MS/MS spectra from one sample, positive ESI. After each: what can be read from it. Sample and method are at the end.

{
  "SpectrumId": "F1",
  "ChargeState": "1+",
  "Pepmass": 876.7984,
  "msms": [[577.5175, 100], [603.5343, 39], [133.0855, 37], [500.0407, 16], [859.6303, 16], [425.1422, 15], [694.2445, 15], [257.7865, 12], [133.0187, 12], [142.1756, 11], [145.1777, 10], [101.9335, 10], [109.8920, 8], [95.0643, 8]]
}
Ion formula probably C55H106NO6+. Retention time: 13 s. Collision energy 35.
Peak formulas, by exact mass: m/z 577.5175 C37H69O4+ | m/z 603.5343 C39H71O4+

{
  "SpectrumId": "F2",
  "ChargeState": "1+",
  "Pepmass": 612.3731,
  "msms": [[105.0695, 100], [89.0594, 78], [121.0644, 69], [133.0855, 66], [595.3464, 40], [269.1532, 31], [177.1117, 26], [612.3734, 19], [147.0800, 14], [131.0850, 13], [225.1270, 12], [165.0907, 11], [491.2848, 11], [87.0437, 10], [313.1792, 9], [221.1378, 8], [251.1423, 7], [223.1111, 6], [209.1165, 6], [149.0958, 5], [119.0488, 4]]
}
Ion C32H54NO10+, likely [M+NH4]+ of C32H50O10; structure open. Retention time: 109 s. Collision energy 35.
Peak formulas, by exact mass: m/z 87.0437 C4H7O2+ | m/z 89.0594 C4H9O2+ | m/z 105.0695 C8H9+ | m/z 119.0488 C8H7O+ | m/z 121.0644 C8H9O+ | m/z 131.0850 C10H11+ | m/z 147.0800 C10H11O+ | m/z 149.0958 C10H13O+ | m/z 165.0907 C10H13O2+ | m/z 177.1117 C8H17O4+ | m/z 209.1165 C12H17O3+ | m/z 221.1378 C10H21O5+ | m/z 223.1111 C16H15O+ | m/z 225.1270 C16H17O+ | m/z 251.1423 C18H19O+ | m/z 269.1532 C18H21O2+ | m/z 313.1792 C20H25O3+ | m/z 491.2848 C24H43O10+ (loss of C8H11N) | m/z 595.3464 C32H51O10+ (loss of NH3) | m/z 612.3734 C32H54NO10+ precursor
Possible structures for C32H50O10 [M+NH4]+ (probability): CC(c1ccccc1)c1ccc(OCCOCCOCCOCCOCCOCCOCCOCCOCCO)cc1 (in silico) (0.09) | OCCOCCOCCOCCOCCOCCOCCOCCOCCOc1ccccc1CCc1ccccc1 (in silico) (0.03) | other (0.88)

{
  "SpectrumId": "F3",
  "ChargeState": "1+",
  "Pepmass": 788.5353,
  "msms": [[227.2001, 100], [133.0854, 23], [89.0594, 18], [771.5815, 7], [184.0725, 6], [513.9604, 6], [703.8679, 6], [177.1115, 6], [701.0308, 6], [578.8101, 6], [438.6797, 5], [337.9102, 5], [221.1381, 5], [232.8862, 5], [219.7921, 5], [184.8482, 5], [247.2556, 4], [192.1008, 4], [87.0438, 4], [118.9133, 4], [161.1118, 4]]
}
The ion is C38H78NO15+. Retention time: 154 s. Collision energy 35.
Peak formulas, by exact mass: m/z 87.0438 C4H7O2+ | m/z 89.0594 C4H9O2+ | m/z 177.1115 C8H17O4+ | m/z 192.1008 C11H14NO2+ | m/z 221.1381 C10H21O5+ | m/z 227.2001 C14H27O2+
Possible structures for C38H74O15 [M+NH4]+ (probability): CCCCCCCCCCCC(=O)OCCOCCOCCOCCOCCOCCOCCOCCOCCOCCOCCOCCOC(C)=O (0.13) | CCCCCCCCCCCC(=O)OCCOCCOCCOCCOCCOCCOCCOCCOCCOCCOCCOCCC(=O)OC (0.06) | other (0.81)

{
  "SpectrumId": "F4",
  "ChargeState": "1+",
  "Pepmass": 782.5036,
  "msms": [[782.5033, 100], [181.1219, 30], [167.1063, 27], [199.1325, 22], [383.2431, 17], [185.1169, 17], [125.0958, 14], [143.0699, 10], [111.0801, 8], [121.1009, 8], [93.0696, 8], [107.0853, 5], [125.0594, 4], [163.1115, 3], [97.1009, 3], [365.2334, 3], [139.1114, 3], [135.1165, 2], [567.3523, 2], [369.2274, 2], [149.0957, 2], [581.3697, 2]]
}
The ion is C42H72NO12+. Retention time: 157 s. Collision energy 35.
Peak formulas, by exact mass: m/z 93.0696 C7H9+ | m/z 97.1009 C7H13+ | m/z 107.0853 C8H11+ | m/z 111.0801 C7H11O+ | m/z 121.1009 C9H13+ | m/z 125.0594 C7H9O2+ | m/z 125.0958 C8H13O+ | m/z 135.1165 C10H15+ | m/z 139.1114 C9H15O+ | m/z 143.0699 C7H11O3+ | m/z 149.0957 C10H13O+ | m/z 163.1115 C11H15O+ | m/z 167.1063 C10H15O2+ | m/z 181.1219 C11H17O2+ | m/z 185.1169 C10H17O3+ | m/z 199.1325 C11H19O3+ | m/z 369.2274 C20H33O6+ | m/z 383.2431 C24H33NO3+• | m/z 567.3523 C31H51O9+ | m/z 782.5033 C42H72NO12+ precursor

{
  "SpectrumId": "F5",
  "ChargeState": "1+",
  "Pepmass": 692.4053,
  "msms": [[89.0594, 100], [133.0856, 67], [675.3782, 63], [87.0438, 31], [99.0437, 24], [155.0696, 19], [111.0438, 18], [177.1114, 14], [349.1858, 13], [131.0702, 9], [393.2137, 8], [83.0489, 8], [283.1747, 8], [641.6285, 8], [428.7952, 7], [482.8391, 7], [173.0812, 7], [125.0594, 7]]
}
Ion C30H62NO16+, likely [M+NH4]+ of C30H58O16; structure open. Retention time: 96 s. Collision energy 35.
Peak formulas, by exact mass: m/z 83.0489 C5H7O+ | m/z 87.0438 C4H7O2+ | m/z 89.0594 C4H9O2+ | m/z 99.0437 C5H7O2+ | m/z 111.0438 C6H7O2+ | m/z 125.0594 C7H9O2+ | m/z 131.0702 C6H11O3+ | m/z 155.0696 C8H11O3+ | m/z 173.0812 C8H13O4+ | m/z 177.1114 C8H17O4+ | m/z 283.1747 C12H27O7+ | m/z 349.1858 C16H29O8+ | m/z 675.3782 C30H59O16+ (loss of NH3)

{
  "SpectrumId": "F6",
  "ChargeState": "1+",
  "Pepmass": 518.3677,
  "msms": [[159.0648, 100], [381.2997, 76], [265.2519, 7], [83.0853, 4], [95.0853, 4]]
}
Ion C27H52NO8+, likely [M+NH4]+ of C27H48O8; structure open. Retention time: 159 s. Collision energy 35.
Peak formulas, by exact mass: m/z 83.0853 C6H11+ | m/z 95.0853 C7H11+ | m/z 159.0648 C7H11O4+ | m/z 265.2519 C18H33O+ | m/z 381.2997 C23H41O4+ (loss of C4H11NO4)
Possible structures for C27H48O8 [M+NH4]+ (probability): 2,3-diacetyloxypropyl 12-acetyloxyoctadecanoate, CCCCCCC(CCCCCCCCCCC(=O)OCC(COC(C)=O)OC(C)=O)OC(C)=O (0.45) | 1,3-diacetyloxypropan-2-yl 12-acetyloxyoctadecanoate, CCCCCCC(CCCCCCCCCCC(=O)OC(COC(C)=O)COC(C)=O)OC(C)=O (0.07) | CCCCCCCC(CCCCCCCCCC(=O)OCC(COC(C)=O)OC(C)=O)OC(C)=O (0.06) | 2,3-diacetyloxypropyl 9-acetyloxyoctadecanoate, CCCCCCCCCC(CCCCCCCC(=O)OCC(COC(C)=O)OC(C)=O)OC(C)=O (0.04) | 1,3-diacetyloxypropan-2-yl 10-acetyloxyoctadecanoate, CCCCCCCCC(CCCCCCCCC(=O)OC(COC(C)=O)COC(C)=O)OC(C)=O (0.03) | other (0.35)

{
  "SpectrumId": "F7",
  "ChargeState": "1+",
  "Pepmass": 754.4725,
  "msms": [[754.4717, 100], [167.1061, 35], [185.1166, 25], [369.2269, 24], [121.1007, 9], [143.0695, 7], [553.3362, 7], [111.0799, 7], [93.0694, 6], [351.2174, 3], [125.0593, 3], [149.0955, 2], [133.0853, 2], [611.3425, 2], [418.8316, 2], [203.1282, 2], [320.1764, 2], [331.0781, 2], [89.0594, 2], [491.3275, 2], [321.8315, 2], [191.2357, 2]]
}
The ion is C40H68NO12+. Class: Macrolides and analogues. Retention time: 141 s. Collision energy 35.
Peak formulas, by exact mass: m/z 89.0594 C4H9O2+ | m/z 93.0694 C7H9+ | m/z 111.0799 C7H11O+ | m/z 121.1007 C9H13+ | m/z 125.0593 C7H9O2+ | m/z 143.0695 C7H11O3+ | m/z 149.0955 C10H13O+ | m/z 167.1061 C10H15O2+ | m/z 185.1166 C10H17O3+ | m/z 369.2269 C20H33O6+ | m/z 553.3362 C30H49O9+ | m/z 611.3425 C32H51O11+ (loss of C8H17NO) | m/z 754.4717 C40H68NO12+ precursor

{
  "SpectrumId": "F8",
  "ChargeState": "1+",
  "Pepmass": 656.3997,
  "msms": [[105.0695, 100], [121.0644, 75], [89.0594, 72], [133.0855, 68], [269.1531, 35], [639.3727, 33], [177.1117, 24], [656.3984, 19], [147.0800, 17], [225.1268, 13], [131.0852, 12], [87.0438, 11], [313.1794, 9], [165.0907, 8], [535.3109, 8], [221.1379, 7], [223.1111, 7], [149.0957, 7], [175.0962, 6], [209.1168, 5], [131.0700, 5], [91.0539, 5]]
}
Ion C34H58NO11+, likely [M+NH4]+ of C34H54O11; structure open. Retention time: 110 s. Collision energy 35.
Peak formulas, by exact mass: m/z 87.0438 C4H7O2+ | m/z 89.0594 C4H9O2+ | m/z 91.0539 C7H7+ | m/z 105.0695 C8H9+ | m/z 121.0644 C8H9O+ | m/z 131.0700 C6H11O3+ | m/z 131.0852 C10H11+ | m/z 147.0800 C10H11O+ | m/z 149.0957 C10H13O+ | m/z 165.0907 C10H13O2+ | m/z 175.0962 C8H15O4+ | m/z 177.1117 C8H17O4+ | m/z 209.1168 C12H17O3+ | m/z 221.1379 C10H21O5+ | m/z 223.1111 C16H15O+ | m/z 225.1268 C16H17O+ | m/z 269.1531 C18H21O2+ | m/z 313.1794 C20H25O3+ | m/z 535.3109 C26H47O11+ (loss of C8H11N) | m/z 639.3727 C34H55O11+ (loss of NH3) | m/z 656.3984 C34H58NO11+ precursor
Possible structures for C34H54O11 [M+NH4]+ (probability): CC(c1ccccc1)c1ccc(OCCOCCOCCOCCOCCOCCOCCOCCOCCOCCO)cc1 (in silico) (0.08) | CC(c1ccccc1)c1ccccc1OCCOCCOCCOCCOCCOCCOCCOCCOCCOCCO (in silico) (0.03) | other (0.89)

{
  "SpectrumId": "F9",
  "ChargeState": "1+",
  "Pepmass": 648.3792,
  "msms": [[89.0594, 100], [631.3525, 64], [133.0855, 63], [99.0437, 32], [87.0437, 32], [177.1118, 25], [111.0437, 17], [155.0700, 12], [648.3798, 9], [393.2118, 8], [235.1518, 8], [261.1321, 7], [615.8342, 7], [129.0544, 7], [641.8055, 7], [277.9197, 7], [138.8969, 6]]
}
Ion C28H58NO15+, likely [M+NH4]+ of C28H54O15; structure open. Retention time: 96 s. Collision energy 35.
Peak formulas, by exact mass: m/z 87.0437 C4H7O2+ | m/z 89.0594 C4H9O2+ | m/z 99.0437 C5H7O2+ | m/z 111.0437 C6H7O2+ | m/z 129.0544 C6H9O3+ | m/z 155.0700 C8H11O3+ | m/z 177.1118 C8H17O4+ | m/z 261.1321 C12H21O6+ | m/z 631.3525 C28H55O15+ (loss of NH3) | m/z 648.3798 C28H58NO15+ precursor
Possible structures for C28H54O15 [M+NH4]+ (probability): OCCOCCOCCOCCOCCOCCOC1COC2C(OCCOCCOCCOCCOCCO)COC12 (in silico) (0.14) | other (0.86)

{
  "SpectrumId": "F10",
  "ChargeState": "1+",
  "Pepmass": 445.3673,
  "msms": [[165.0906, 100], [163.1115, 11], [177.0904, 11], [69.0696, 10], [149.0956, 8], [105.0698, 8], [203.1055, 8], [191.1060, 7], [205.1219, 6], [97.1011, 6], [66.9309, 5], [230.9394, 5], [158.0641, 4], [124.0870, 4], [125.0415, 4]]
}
Ion formula probably C29H49O3+. Class: Prenol lipids. Retention time: 160 s. Collision energy 35.
Peak formulas, by exact mass: m/z 69.0696 C5H9+ | m/z 97.1011 C7H13+ | m/z 105.0698 C8H9+ | m/z 149.0956 C10H13O+ | m/z 163.1115 C11H15O+ | m/z 165.0906 C10H13O2+ | m/z 177.0904 C11H13O2+ | m/z 191.1060 C12H15O2+ | m/z 203.1055 C13H15O2+ | m/z 205.1219 C13H17O2+

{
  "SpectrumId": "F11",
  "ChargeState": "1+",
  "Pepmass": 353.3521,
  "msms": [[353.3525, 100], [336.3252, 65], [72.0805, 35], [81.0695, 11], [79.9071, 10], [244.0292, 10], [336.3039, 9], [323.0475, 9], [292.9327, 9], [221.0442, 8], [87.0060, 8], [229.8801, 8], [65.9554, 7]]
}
The ion is C22H45N2O+. Retention time: 156 s. Collision energy 35.
Peak formulas, by exact mass: m/z 72.0805 C4H10N+ | m/z 81.0695 C6H9+ | m/z 336.3252 C22H42NO+ (loss of NH3) | m/z 353.3525 C22H45N2O+ precursor

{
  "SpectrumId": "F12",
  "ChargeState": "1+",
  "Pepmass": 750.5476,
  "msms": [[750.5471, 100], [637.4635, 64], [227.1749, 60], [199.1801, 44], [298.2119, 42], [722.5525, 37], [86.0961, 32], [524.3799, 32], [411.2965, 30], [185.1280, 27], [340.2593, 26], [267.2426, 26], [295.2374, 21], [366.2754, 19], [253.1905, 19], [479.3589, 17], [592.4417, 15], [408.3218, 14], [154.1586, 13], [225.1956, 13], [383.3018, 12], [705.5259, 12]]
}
Ion C39H72N7O7+, likely [M+H]+ of C39H71N7O7; structure open. Class: Carboxylic acids and derivatives. Retention time: 127 s. Collision energy 35.
Peak formulas, by exact mass: m/z 86.0961 C5H12N+ | m/z 154.1586 C10H20N+ | m/z 185.1280 C9H17N2O2+ | m/z 199.1801 C11H23N2O+ | m/z 225.1956 C13H25N2O+ | m/z 227.1749 C12H23N2O2+ | m/z 253.1905 C14H25N2O2+ | m/z 267.2426 C16H31N2O+ | m/z 295.2374 C17H31N2O2+ | m/z 298.2119 C15H28N3O3+ | m/z 340.2593 C18H34N3O3+ | m/z 408.3218 C23H42N3O3+ | m/z 524.3799 C27H50N5O5+ | m/z 592.4417 C32H58N5O5+ (loss of C7H14N2O2) | m/z 637.4635 C33H61N6O6+ (loss of C6H11NO) | m/z 705.5259 C38H69N6O6+ (loss of CH3NO) | m/z 722.5525 C38H72N7O6+ (loss of CO) | m/z 750.5471 C39H72N7O7+ precursor
Possible structures for C39H71N7O7 [M+H]+ (probability): CC(C)CC1NC(=O)C(C)NC(=O)C(CC(C)C)NC(=O)C(CC(C)C)NC(=O)C(CC(C)C)NC(=O)C(CC(C)C)NC(=O)C(CC(C)C)NC1=O (in silico) (0.13) | other (0.87)

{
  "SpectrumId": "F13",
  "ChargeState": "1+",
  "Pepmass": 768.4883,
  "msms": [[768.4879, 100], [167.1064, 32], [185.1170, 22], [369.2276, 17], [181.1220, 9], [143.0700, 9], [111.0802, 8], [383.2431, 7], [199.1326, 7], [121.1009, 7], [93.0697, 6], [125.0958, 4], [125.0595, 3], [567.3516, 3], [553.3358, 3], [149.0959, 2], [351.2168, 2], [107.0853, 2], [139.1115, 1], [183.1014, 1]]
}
The ion is C41H70NO12+. Class: Macrolides and analogues. Retention time: 149 s. Collision energy 35.
Peak formulas, by exact mass: m/z 93.0697 C7H9+ | m/z 107.0853 C8H11+ | m/z 111.0802 C7H11O+ | m/z 121.1009 C9H13+ | m/z 125.0595 C7H9O2+ | m/z 125.0958 C8H13O+ | m/z 139.1115 C9H15O+ | m/z 143.0700 C7H11O3+ | m/z 149.0959 C10H13O+ | m/z 167.1064 C10H15O2+ | m/z 181.1220 C11H17O2+ | m/z 183.1014 C10H15O3+ | m/z 185.1170 C10H17O3+ | m/z 199.1326 C11H19O3+ | m/z 369.2276 C23H31NO3+• | m/z 383.2431 C24H33NO3+• | m/z 553.3358 C30H49O9+ | m/z 567.3516 C31H51O9+ | m/z 768.4879 C41H70NO12+ precursor

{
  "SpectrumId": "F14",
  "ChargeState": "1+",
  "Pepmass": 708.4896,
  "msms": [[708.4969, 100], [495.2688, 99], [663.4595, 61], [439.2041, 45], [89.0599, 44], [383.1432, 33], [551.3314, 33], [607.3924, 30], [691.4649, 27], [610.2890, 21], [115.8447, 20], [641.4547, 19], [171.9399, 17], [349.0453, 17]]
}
Not annotated. Retention time: 57 s. Collision energy 35.

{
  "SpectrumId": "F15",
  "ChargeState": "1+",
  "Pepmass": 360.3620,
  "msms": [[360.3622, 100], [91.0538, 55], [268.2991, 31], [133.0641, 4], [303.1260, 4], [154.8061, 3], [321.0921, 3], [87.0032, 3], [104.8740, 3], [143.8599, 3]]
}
The ion is C25H46N+. Class: Benzene and substituted derivatives. Retention time: 150 s. Collision energy 35.
Peak formulas, by exact mass: m/z 91.0538 C7H7+ | m/z 268.2991 C18H38N+ (loss of C7H8) | m/z 360.3622 C25H46N+ precursor

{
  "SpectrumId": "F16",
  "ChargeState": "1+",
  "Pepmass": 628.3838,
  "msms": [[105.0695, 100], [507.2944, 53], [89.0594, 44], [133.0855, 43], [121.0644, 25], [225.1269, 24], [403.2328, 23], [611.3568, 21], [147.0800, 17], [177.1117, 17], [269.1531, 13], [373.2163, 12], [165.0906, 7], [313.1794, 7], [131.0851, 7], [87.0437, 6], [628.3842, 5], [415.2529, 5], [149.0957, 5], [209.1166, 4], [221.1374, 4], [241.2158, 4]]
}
Ion formula probably C36H54NO8+. Retention time: 121 s. Collision energy 35.
Peak formulas, by exact mass: m/z 87.0437 C4H7O2+ | m/z 105.0695 C8H9+ | m/z 121.0644 C8H9O+ | m/z 131.0851 C10H11+ | m/z 147.0800 C10H11O+ | m/z 149.0957 C10H13O+ | m/z 165.0906 C10H13O2+ | m/z 209.1166 C12H17O3+ | m/z 225.1269 C16H17O+ | m/z 241.2158 C15H29O2+ | m/z 269.1531 C18H21O2+ | m/z 313.1794 C20H25O3+ | m/z 403.2328 C20H35O8+ | m/z 507.2944 C28H43O8+ (loss of C8H11N) | m/z 611.3568 C36H51O8+ (loss of NH3) | m/z 628.3842 C36H54NO8+ precursor

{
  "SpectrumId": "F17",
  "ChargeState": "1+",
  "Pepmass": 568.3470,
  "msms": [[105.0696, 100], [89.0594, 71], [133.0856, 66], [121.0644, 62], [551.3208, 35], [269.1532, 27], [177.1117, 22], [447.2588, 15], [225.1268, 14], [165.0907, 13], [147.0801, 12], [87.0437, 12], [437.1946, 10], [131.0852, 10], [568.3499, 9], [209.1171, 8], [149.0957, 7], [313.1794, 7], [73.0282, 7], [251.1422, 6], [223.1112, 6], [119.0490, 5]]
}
Ion C30H50NO9+, likely [M+NH4]+ of C30H46O9; structure open. Retention time: 109 s. Collision energy 35.
Peak formulas, by exact mass: m/z 73.0282 C3H5O2+ | m/z 87.0437 C4H7O2+ | m/z 89.0594 C4H9O2+ | m/z 105.0696 C8H9+ | m/z 119.0490 C8H7O+ | m/z 121.0644 C8H9O+ | m/z 131.0852 C10H11+ | m/z 147.0801 C10H11O+ | m/z 149.0957 C10H13O+ | m/z 165.0907 C10H13O2+ | m/z 177.1117 C8H17O4+ | m/z 209.1171 C12H17O3+ | m/z 223.1112 C16H15O+ | m/z 225.1268 C16H17O+ | m/z 251.1422 C18H19O+ | m/z 269.1532 C18H21O2+ | m/z 447.2588 C22H39O9+ (loss of C8H11N) | m/z 551.3208 C30H47O9+ (loss of NH3) | m/z 568.3499 C30H50NO9+ precursor
Possible structures for C30H46O9 [M+NH4]+ (probability): CC(c1ccccc1)c1ccc(OCCOCCOCCOCCOCCOCCOCCOCCO)cc1 (in silico) (0.10) | other (0.90)

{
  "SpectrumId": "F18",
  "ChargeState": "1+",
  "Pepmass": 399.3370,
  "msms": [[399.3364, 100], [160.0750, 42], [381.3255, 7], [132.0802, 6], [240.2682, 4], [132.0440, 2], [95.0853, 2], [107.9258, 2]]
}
Formula only (level 4): C26H42N2O, [M+H]+. Retention time: 155 s. Collision energy 35.
Peak formulas, by exact mass: m/z 95.0853 C7H11+ | m/z 132.0440 C8H6NO+ | m/z 132.0802 C9H10N+ | m/z 160.0750 C10H10NO+ | m/z 240.2682 C16H34N+ (loss of C10H9NO) | m/z 381.3255 C26H41N2+ (loss of H2O) | m/z 399.3364 C26H43N2O+ precursor

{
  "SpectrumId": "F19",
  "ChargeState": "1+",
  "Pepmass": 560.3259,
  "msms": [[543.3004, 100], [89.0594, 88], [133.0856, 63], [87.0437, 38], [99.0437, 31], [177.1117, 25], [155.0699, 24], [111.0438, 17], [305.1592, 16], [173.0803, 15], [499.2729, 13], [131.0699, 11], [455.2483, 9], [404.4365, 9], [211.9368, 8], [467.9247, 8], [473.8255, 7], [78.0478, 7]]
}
Ion C24H50NO13+, likely [M+NH4]+ of C24H46O13; structure open. Retention time: 98 s. Collision energy 35.
Peak formulas, by exact mass: m/z 87.0437 C4H7O2+ | m/z 89.0594 C4H9O2+ | m/z 99.0437 C5H7O2+ | m/z 111.0438 C6H7O2+ | m/z 131.0699 C6H11O3+ | m/z 155.0699 C8H11O3+ | m/z 173.0803 C8H13O4+ | m/z 177.1117 C8H17O4+ | m/z 305.1592 C14H25O7+ | m/z 455.2483 C20H39O11+ (loss of C4H11NO2) | m/z 499.2729 C22H43O12+ (loss of C2H7NO) | m/z 543.3004 C24H47O13+ (loss of NH3)

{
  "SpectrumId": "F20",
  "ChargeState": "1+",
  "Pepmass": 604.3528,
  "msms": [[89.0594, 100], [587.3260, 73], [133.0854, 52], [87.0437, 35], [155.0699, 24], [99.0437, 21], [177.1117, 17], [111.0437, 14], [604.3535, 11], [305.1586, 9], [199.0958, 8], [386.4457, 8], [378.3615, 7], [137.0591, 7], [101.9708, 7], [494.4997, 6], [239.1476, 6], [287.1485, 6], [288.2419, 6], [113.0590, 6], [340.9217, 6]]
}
Ion C26H54NO14+, likely [M+NH4]+ of C26H50O14; structure open. Retention time: 97 s. Collision energy 35.
Peak formulas, by exact mass: m/z 87.0437 C4H7O2+ | m/z 89.0594 C4H9O2+ | m/z 99.0437 C5H7O2+ | m/z 111.0437 C6H7O2+ | m/z 113.0590 C6H9O2+ | m/z 137.0591 C8H9O2+ | m/z 155.0699 C8H11O3+ | m/z 177.1117 C8H17O4+ | m/z 199.0958 C10H15O4+ | m/z 239.1476 C10H23O6+ | m/z 287.1485 C14H23O6+ | m/z 305.1586 C14H25O7+ | m/z 587.3260 C26H51O14+ (loss of NH3) | m/z 604.3535 C26H54NO14+ precursor

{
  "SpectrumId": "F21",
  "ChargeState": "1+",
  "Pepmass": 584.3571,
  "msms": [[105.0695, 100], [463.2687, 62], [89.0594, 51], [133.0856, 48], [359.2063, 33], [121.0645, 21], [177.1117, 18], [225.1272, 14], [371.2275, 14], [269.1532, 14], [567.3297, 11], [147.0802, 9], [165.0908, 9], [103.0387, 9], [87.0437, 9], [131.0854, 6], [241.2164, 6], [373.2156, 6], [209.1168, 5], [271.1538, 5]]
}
Formula only (level 4): ion C34H50NO7+; adduct uncertain. Retention time: 124 s. Collision energy 35.
Peak formulas, by exact mass: m/z 87.0437 C4H7O2+ | m/z 103.0387 C4H7O3+ | m/z 105.0695 C8H9+ | m/z 121.0645 C8H9O+ | m/z 131.0854 C10H11+ | m/z 147.0802 C10H11O+ | m/z 165.0908 C10H13O2+ | m/z 209.1168 C12H17O3+ | m/z 225.1272 C16H17O+ | m/z 241.2164 C15H29O2+ | m/z 269.1532 C18H21O2+ | m/z 271.1538 C14H23O5+ | m/z 359.2063 C18H31O7+ | m/z 463.2687 C26H39O7+ (loss of C8H11N) | m/z 567.3297 C34H47O7+ (loss of NH3)

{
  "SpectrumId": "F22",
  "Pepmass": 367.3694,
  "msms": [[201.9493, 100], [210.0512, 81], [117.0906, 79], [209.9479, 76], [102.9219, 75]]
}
No annotation. Retention time: 159 s. Collision energy 35.

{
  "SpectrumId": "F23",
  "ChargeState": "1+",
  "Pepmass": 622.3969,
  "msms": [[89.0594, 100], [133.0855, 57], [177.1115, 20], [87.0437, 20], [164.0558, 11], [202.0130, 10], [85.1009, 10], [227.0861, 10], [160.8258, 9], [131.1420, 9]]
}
Ion C27H60NO14+, likely [M+NH4]+ of C27H56O14; structure open. Class: Organooxygen compounds. Retention time: 48 s. Collision energy 35.
Peak formulas, by exact mass: m/z 85.1009 C6H13+ | m/z 87.0437 C4H7O2+ | m/z 89.0594 C4H9O2+ | m/z 131.1420 C8H19O+ | m/z 164.0558 C5H10NO5+ | m/z 177.1115 C8H17O4+
Possible structures for C27H56O14 [M+NH4]+ (probability): COCCOCCOCCOCCOCCOCCOCCOCCOCCOCCOCCOCCOCCO (0.30) | CC(O)COCCOCCOCCOCCOCCOCCOCCOCCOCCOCCOCCOCCO (in silico) (0.04) | other (0.66)

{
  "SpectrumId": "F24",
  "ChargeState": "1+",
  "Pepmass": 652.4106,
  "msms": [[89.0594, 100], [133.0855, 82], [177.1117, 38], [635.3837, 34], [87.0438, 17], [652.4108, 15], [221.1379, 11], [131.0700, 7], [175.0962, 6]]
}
Level 3: C28H58O15 | [M+NH4]+ | HO-PEG14-OH or isomer | OCCOCCOCCOCCOCCOCCOCCOCCOCCOCCOCCOCCOCCOCCO. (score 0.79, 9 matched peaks). Retention time: 97 s. Collision energy 35.
Peak formulas, by exact mass: m/z 87.0438 C4H7O2+ | m/z 89.0594 C4H9O2+ | m/z 131.0700 C6H11O3+ | m/z 175.0962 C8H15O4+ | m/z 177.1117 C8H17O4+ | m/z 221.1379 C10H21O5+ | m/z 652.4108 C28H62NO15+ precursor

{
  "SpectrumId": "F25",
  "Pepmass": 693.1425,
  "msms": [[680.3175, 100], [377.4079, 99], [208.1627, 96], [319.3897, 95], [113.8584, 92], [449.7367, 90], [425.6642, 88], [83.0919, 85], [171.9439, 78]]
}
No annotation. Retention time: 70 s. Collision energy 35.

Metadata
Source: Homo sapiens
Mass spectrometer: Obitrap ID-X Tribrid
Study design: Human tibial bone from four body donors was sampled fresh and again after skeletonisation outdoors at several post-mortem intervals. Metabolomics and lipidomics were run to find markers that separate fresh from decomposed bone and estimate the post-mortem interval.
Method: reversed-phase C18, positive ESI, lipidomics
Material: tibial bone
Time: 219 days post-mortem
Clinical group: deceased body donor
Decomposition stage: Skeletonised
Study: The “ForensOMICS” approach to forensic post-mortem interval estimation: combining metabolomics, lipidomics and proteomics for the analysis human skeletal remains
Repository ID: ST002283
